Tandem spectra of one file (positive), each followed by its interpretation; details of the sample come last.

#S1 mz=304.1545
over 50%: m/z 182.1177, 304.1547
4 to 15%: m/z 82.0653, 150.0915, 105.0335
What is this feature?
Level 2: Cocaine | C17H21NO4 | [M+H]+ | c1cccc(C(=O)OC2CC3CCC(C2C(=O)OC)N3C)c1. (Benzenoids / Benzene and substituted derivatives). RT = 293 s.
Annotated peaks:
  82.0653 C5H8N+
  105.0335 C7H5O+ benzoyl
  150.0915 C9H12NO+
  182.1177 C10H16NO2+ (piece *C1CC2CCC(C1C(=O)OC)N2C)
  304.1547 precursor

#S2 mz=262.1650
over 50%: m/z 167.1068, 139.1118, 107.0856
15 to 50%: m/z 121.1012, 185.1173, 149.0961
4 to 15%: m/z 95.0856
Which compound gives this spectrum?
Composition C12H24NO5+; not identified further. RT = 326 s.
Annotated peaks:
  95.0856 C7H11+
  107.0856 C8H11+
  121.1012 C9H13+
  139.1118 C9H15O+
  149.0961 C10H13O+
  167.1068 C10H15O2+ (loss of C2H9NO3)
  185.1173 C10H17O3+ (loss of C2H7NO2)

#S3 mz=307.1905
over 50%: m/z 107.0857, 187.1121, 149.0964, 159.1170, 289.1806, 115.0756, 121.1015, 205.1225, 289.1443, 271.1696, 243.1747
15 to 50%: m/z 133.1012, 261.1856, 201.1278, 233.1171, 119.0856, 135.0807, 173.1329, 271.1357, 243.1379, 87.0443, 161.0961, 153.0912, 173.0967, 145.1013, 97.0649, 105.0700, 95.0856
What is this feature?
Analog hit: Damsin | C=C1C(=O)OC2C1CCC(C)C1CCC(=O)C12C | [M+H]+ | delta +58.0419 | +C3H6O. (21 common, 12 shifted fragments) Likely C18H26O4, observed as [M+H]+. The scaffold is a hypothesis. RT = 333 s.
Annotated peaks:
  95.0856 C7H11+
  97.0649 C6H9O+
  105.0700 C8H9+
  107.0857 C8H11+
  119.0856 C9H11+
  121.1015 C9H13+
  133.1012 C10H13+
  135.0807 C9H11O+
  145.1013 C11H13+
  149.0964 C10H13O+
  159.1170 C12H15+
  161.0961 C11H13O+
  173.0967 C12H13O+
  187.1121 C13H15O+
  201.1278 C14H17O+
  205.1225 C13H17O2+
  233.1171 C14H17O3+ (loss of C4H10O)
  243.1747 C17H23O+ (loss of CH2O2 + H2O)
  261.1856 C17H25O2+ (loss of CH2O2)
  271.1696 C18H23O2+ (loss of 2 H2O)
  289.1806 C18H25O3+ (loss of H2O)

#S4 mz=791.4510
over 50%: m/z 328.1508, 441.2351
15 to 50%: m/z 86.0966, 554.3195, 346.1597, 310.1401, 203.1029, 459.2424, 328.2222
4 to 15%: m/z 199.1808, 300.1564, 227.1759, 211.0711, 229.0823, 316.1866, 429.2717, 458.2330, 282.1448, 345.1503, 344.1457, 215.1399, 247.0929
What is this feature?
Unassigned. RT = 337 s

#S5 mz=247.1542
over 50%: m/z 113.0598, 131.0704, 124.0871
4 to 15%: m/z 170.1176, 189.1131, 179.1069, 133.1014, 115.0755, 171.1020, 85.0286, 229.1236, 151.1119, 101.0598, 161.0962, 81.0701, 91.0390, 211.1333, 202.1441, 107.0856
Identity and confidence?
Ion C12H23O5+, likely [M+H]+ of C12H22O5; structure open. RT = 344 s.
Annotated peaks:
  81.0701 C6H9+
  85.0286 C4H5O2+
  91.0390 C3H7O3+
  101.0598 C5H9O2+
  107.0856 C8H11+
  113.0598 C6H9O2+
  115.0755 C6H11O2+
  131.0704 C6H11O3+
  133.1014 C10H13+
  151.1119 C10H15O+ (loss of C2H8O4)
  161.0962 C11H13O+ (loss of CH10O4)
  171.1020 C9H15O3+ (loss of C3H8O2)
  179.1069 C11H15O2+ (loss of CH8O3)
  189.1131 C9H17O4+ (loss of C3H6O)
  211.1333 C12H19O3+ (loss of 2 H2O)

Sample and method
Source given for the study: environmental samples
Acquired on: Q Exactive
Study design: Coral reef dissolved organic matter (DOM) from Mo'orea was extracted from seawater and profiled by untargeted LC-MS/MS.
Method: Q Exactive LC-MS/MS, PPL extract
Setting: coral reef, Mo'orea
Material: seawater DOM (PPL extract)
Study: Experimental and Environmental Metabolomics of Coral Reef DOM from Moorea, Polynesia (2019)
